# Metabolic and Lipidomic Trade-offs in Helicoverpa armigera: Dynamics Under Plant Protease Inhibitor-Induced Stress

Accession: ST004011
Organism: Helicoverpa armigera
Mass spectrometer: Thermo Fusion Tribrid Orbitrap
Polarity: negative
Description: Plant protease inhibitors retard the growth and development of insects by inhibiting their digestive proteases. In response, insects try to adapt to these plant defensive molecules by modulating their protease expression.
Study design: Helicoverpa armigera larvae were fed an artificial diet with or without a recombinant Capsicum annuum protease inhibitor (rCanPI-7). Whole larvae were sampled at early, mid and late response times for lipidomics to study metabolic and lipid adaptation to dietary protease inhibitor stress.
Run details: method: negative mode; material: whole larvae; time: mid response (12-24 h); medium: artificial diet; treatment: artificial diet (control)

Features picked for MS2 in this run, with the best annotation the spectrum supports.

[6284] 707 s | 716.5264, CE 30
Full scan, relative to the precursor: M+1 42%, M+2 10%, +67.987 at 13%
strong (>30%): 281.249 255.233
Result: [M-H]- of PE 16:0_18:1, C39H76NO8P (rule-based lipid annotation).
Annotated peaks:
- 255.233 C16H31O2-
- 281.249 C18H33O2-

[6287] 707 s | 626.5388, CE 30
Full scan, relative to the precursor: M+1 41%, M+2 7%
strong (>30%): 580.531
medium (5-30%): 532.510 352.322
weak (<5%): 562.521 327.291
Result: Composition C37H72NO6-; not identified further. Estimated probability 0.99.
Annotated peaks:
- 327.291 C20H39O3-
- 352.322 C22H42NO2-
- 532.510 C35H66NO2- loss of C2H6O4
- 562.521 C36H68NO3- loss of CH2O2 + H2O
- 580.531 C36H70NO4- loss of CH2O2

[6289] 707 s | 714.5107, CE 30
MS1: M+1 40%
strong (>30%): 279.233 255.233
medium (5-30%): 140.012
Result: phosphatidylethanolamine; PE 16:0_18:2; C39H74NO8P; [M-H]-. Double-bond positions are not determined.
Annotated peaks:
- 140.012 C2H7NO4P-
- 255.233 C16H31O2-
- 279.233 C18H31O2-

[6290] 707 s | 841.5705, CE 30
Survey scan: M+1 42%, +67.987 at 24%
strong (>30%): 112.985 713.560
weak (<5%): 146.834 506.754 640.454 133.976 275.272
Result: Composition C43H83N2NaO10P-; not identified further. This ion alone may not settle the call. Estimated probability 0.95.
Annotated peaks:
- 112.985 C2H2NaO4-
- 640.454 C32H67NO9P-

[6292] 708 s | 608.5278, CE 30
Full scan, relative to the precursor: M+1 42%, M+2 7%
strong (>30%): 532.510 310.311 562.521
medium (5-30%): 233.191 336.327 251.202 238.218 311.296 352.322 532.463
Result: Composition C37H70NO5-; not identified further. Estimated probability 1.00.
Annotated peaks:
- 233.191 C16H25O-
- 238.218 C15H28NO-
- 251.202 C16H27O2-
- 310.311 C20H40NO-
- 311.296 C20H39O2-
- 336.327 C22H42NO-
- 352.322 C22H42NO2-
- 532.510 C35H66NO2- loss of C2H4O3
- 562.521 C36H68NO3- loss of CH2O2

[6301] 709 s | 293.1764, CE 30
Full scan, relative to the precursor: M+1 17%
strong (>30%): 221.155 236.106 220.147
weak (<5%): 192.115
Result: The ion is best explained as C17H25O4-.
Annotated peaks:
- 220.147 C14H20O2-•
- 221.155 C14H21O2- loss of C3H4O2
- 236.106 C13H16O4-•

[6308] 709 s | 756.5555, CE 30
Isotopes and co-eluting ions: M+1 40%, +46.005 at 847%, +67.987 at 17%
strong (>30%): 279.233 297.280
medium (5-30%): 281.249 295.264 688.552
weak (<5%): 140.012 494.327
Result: [M-H]- of PE 37:2, C42H80NO8P (rule-based lipid annotation).
Annotated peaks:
- 140.012 C2H7NO4P-
- 279.233 C18H31O2-
- 281.249 C18H33O2-
- 295.264 C19H35O2-
- 297.280 C19H37O2-
- 494.327 C24H49NO7P-

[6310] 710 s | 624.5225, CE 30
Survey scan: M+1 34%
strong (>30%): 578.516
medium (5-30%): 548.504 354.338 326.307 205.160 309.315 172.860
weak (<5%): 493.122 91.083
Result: Composition C37H70NO6-; not identified further. Estimated probability 0.94.
Annotated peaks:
- 205.160 C14H21O-
- 309.315 C21H41O-
- 326.307 C20H40NO2-
- 354.338 C22H44NO2-
- 548.504 C35H66NO3- loss of C2H4O3
- 578.516 C36H68NO4- loss of CH2O2

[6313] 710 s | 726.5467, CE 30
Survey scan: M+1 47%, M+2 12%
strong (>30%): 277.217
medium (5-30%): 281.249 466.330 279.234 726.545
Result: C41H77NO7P-; most likely C41H78NO7P as [M-H]-. No structure assigned. Estimated probability 0.97.
Annotated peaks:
- 277.217 C18H29O2-
- 279.234 C18H31O2-
- 281.249 C18H33O2-
- 466.330 C23H49NO6P-
- 726.545 C41H77NO7P- precursor

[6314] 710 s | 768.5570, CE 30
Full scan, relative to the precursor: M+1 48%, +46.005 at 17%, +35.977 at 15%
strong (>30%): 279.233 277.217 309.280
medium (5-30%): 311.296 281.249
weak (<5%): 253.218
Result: [M-H]- of PE 38:3, C43H80NO8P (rule-based lipid annotation).
Annotated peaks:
- 253.218 C16H29O2-
- 277.217 C18H29O2-
- 279.233 C18H31O2-
- 281.249 C18H33O2-
- 309.280 C20H37O2-
- 311.296 C20H39O2-

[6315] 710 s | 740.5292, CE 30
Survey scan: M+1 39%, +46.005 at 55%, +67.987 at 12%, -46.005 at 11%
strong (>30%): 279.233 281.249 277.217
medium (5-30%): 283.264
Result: Composition C41H75NO8P-; not identified further. Estimated probability 1.00.
Annotated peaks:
- 277.217 C18H29O2-
- 279.233 C18H31O2-
- 281.249 C18H33O2-
- 283.264 C18H35O2-

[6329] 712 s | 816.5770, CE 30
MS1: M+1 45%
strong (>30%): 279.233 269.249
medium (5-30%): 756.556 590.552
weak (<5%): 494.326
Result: phosphatidylcholine; PC 17:0_18:2; C43H82NO8P; [M+HCOO]-.
Annotated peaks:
- 269.249 C17H33O2-
- 279.233 C18H31O2-
- 494.326 C24H49NO7P-
- 590.552 C38H72NO3-
- 756.556 C42H79NO8P- loss of C2H4O2

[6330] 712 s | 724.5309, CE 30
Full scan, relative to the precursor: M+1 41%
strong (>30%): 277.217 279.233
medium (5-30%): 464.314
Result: [M-H]- of PE O-36:4, C41H76NO7P. Estimated probability 0.93.
Annotated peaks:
- 277.217 C18H29O2-
- 279.233 C18H31O2-
- 464.314 C23H47NO6P-

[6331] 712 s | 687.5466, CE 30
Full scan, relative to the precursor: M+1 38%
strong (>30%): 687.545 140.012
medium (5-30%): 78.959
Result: C38H76N2O6P-; most likely C38H77N2O6P as [M-H]-. No structure assigned. Class: Organic phosphoric acids and derivatives. Estimated probability 0.94.
Annotated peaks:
- 78.959 O3P-
- 140.012 C2H7NO4P-
- 687.545 C38H76N2O6P- precursor

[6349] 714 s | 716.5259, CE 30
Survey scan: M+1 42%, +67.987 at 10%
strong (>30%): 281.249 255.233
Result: [M-H]- of PE 16:0_18:1, C39H76NO8P (rule-based lipid annotation).
Annotated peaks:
- 255.233 C16H31O2-
- 281.249 C18H33O2-

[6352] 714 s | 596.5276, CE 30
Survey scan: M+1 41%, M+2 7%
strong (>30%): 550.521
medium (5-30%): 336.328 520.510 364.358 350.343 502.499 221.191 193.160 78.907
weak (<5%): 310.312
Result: Composition C36H70NO5-; not identified further. Estimated probability 0.99.
Annotated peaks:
- 193.160 C13H21O-
- 221.191 C15H25O-
- 310.312 C20H40NO-
- 336.328 C22H42NO-
- 350.343 C23H44NO-
- 364.358 C24H46NO-
- 502.499 C34H64NO- loss of C2H6O4
- 520.510 C34H66NO2- loss of C2H4O3
- 550.521 C35H68NO3- loss of CH2O2

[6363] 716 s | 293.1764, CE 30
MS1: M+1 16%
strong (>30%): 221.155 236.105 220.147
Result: The ion is best explained as C17H25O4-.
Annotated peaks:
- 220.147 C14H20O2-•
- 221.155 C14H21O2- loss of C3H4O2
- 236.105 C13H16O4-•

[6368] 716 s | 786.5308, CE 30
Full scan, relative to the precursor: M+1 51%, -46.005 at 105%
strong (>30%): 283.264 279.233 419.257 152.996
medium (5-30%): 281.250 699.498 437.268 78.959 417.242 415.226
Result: Level 3: PS 18:0_18:2 | C42H78NO10P | [M-H]-.
Annotated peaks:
- 78.959 O3P-
- 152.996 C3H6O5P-
- 279.233 C18H31O2-
- 281.250 C18H33O2-
- 283.264 C18H35O2-
- 419.257 C21H40O6P-
- 437.268 C21H42O7P-
- 699.498 C39H72O8P- loss of C3H5NO2

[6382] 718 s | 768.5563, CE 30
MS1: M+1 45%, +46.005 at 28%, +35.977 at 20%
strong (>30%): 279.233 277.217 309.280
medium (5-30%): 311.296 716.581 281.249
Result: phosphatidylethanolamine; PE 38:3; C43H80NO8P; [M-H]-. Sum composition; the individual chains are not resolved.
Annotated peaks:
- 277.217 C18H29O2-
- 279.233 C18H31O2-
- 281.249 C18H33O2-
- 309.280 C20H37O2-
- 311.296 C20H39O2-

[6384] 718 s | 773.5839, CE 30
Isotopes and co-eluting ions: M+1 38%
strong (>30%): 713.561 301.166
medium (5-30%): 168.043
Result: Level 3: SM 36:2;O2 | C41H81N2O6P | [M+HCOO]-.
Annotated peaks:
- 168.043 C4H11NO4P-
- 713.561 C40H78N2O6P- loss of C2H4O2

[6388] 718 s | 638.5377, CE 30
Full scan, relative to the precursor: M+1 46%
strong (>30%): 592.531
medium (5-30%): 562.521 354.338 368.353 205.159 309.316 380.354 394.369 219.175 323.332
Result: Composition C38H72NO6-; not identified further. Class: Fatty Acyls. Estimated probability 0.90.
Annotated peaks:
- 205.159 C14H21O-
- 219.175 C15H23O-
- 309.316 C21H41O-
- 323.332 C22H43O-
- 354.338 C22H44NO2-
- 368.353 C23H46NO2-
- 380.354 C24H46NO2-
- 394.369 C25H48NO2-
- 562.521 C36H68NO3- loss of C2H4O3
- 592.531 C37H70NO4- loss of CH2O2

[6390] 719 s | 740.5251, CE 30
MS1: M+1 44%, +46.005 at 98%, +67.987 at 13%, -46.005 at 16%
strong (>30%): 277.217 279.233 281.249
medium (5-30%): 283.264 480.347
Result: Lipid: PE 18:1_18:2 (C41H76NO8P, [M-H]-).
Annotated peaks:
- 277.217 C18H29O2-
- 279.233 C18H31O2-
- 281.249 C18H33O2-
- 283.264 C18H35O2-
- 480.347 C24H51NO6P-

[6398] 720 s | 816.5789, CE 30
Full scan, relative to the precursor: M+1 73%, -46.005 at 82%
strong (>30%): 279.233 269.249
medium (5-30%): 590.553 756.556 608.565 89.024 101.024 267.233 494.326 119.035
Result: Lipid: PC 17:0_18:2 (C43H82NO8P, [M+HCOO]-).
Annotated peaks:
- 89.024 C3H5O3-
- 101.024 C4H5O3-
- 119.035 C4H7O4-
- 267.233 C17H31O2-
- 269.249 C17H33O2-
- 279.233 C18H31O2-
- 494.326 C24H49NO7P-
- 590.553 C38H72NO3-
- 608.565 C38H74NO4-
- 756.556 C42H79NO8P- loss of C2H4O2

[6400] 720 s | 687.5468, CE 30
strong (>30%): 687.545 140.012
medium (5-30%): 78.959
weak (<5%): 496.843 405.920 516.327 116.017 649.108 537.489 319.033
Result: C38H76N2O6P-; most likely C38H77N2O6P as [M-H]-. No structure assigned. Class: Organic phosphoric acids and derivatives. Estimated probability 0.94.
Annotated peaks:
- 78.959 O3P-
- 140.012 C2H7NO4P-
- 687.545 C38H76N2O6P- precursor

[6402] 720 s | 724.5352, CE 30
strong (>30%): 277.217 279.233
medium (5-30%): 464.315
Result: [M-H]- of PE O-36:4, C41H76NO7P. Estimated probability 0.93.
Annotated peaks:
- 277.217 C18H29O2-
- 279.233 C18H31O2-
- 464.315 C23H47NO6P-

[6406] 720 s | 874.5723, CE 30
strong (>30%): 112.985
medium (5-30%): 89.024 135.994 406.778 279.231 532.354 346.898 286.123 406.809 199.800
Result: No confident match or formula.

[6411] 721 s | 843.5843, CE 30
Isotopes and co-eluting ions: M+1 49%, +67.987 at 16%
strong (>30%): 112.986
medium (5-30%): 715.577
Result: Composition C43H85N2NaO10P-; not identified further. This ion alone may not settle the call. Estimated probability 0.98.
Annotated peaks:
- 112.986 C2H2NaO4-

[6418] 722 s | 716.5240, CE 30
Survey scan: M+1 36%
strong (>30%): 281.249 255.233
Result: Level 3: PE 16:0_18:1 | C39H76NO8P | [M-H]-.
Annotated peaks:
- 255.233 C16H31O2-
- 281.249 C18H33O2-

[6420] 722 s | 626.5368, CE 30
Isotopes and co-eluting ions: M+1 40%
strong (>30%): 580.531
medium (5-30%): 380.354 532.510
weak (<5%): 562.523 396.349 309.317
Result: Composition C37H72NO6-; not identified further. Estimated probability 0.99.
Annotated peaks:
- 309.317 C21H41O-
- 380.354 C24H46NO2-
- 396.349 C24H46NO3-
- 532.510 C35H66NO2- loss of C2H6O4
- 562.523 C36H68NO3- loss of CH2O2 + H2O
- 580.531 C36H70NO4- loss of CH2O2

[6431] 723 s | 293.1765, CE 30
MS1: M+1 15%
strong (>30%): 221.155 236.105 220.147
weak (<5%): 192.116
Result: Formula only (level 4): ion C17H25O4-; adduct uncertain.
Annotated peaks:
- 220.147 C14H20O2-•
- 221.155 C14H21O2- loss of C3H4O2
- 236.105 C13H16O4-•

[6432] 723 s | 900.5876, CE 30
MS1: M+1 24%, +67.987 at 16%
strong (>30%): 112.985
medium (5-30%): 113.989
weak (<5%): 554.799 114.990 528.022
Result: No annotation.

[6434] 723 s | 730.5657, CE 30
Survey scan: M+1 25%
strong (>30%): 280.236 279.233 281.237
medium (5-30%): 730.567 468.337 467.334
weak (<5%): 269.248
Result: Unassigned.

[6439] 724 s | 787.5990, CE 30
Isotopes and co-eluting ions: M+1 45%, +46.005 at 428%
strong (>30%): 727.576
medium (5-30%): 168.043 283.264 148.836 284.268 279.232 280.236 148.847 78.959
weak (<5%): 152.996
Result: SM 37:2;O2, C42H83N2O6P, [M+HCOO]-; sphingomyelin by its class-specific fragments. Sum composition; the individual chains are not resolved.
Annotated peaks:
- 78.959 O3P-
- 152.996 C3H6O5P-
- 168.043 C4H11NO4P-
- 279.232 C18H31O2-
- 283.264 C18H35O2-
- 727.576 C41H80N2O6P- loss of C2H4O2

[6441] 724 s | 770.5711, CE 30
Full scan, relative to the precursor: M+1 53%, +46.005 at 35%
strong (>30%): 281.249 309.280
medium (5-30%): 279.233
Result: Lipid: PE 18:1_20:1 (C43H82NO8P, [M-H]-).
Annotated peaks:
- 279.233 C18H31O2-
- 281.249 C18H33O2-
- 309.280 C20H37O2-

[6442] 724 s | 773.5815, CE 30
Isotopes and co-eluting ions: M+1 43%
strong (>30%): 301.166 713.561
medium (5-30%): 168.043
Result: Fragments are those of a sphingomyelin. Mass fits SM 36:2;O2, C41H81N2O6P, as [M+HCOO]-.
Annotated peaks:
- 168.043 C4H11NO4P-
- 713.561 C40H78N2O6P- loss of C2H4O2

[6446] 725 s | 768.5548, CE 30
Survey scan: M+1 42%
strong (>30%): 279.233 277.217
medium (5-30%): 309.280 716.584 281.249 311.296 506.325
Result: [M-H]- of PE 38:3, C43H80NO8P. Estimated probability 0.91.
Annotated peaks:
- 277.217 C18H29O2-
- 279.233 C18H31O2-
- 281.249 C18H33O2-
- 309.280 C20H37O2-
- 311.296 C20H39O2-
- 506.325 C25H49NO7P-

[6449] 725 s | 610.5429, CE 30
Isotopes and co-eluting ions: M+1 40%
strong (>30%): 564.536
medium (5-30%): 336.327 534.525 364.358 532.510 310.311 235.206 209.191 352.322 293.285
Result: Composition C37H72NO5-; not identified further. Class: Sphingolipids. Estimated probability 1.00.
Annotated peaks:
- 209.191 C14H25O-
- 235.206 C16H27O-
- 293.285 C20H37O-
- 310.311 C20H40NO-
- 336.327 C22H42NO-
- 352.322 C22H42NO2-
- 364.358 C24H46NO-
- 532.510 C35H66NO2- loss of C2H6O3
- 534.525 C35H68NO2- loss of C2H4O3
- 564.536 C36H70NO3- loss of CH2O2

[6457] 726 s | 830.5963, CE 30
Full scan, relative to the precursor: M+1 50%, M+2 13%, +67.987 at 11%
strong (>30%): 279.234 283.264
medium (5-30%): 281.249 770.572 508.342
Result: Lipid: PC 36:2 (C44H84NO8P, [M+HCOO]-).
Annotated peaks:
- 279.234 C18H31O2-
- 281.249 C18H33O2-
- 283.264 C18H35O2-
- 508.342 C25H51NO7P-
- 770.572 C43H81NO8P- loss of C2H4O2
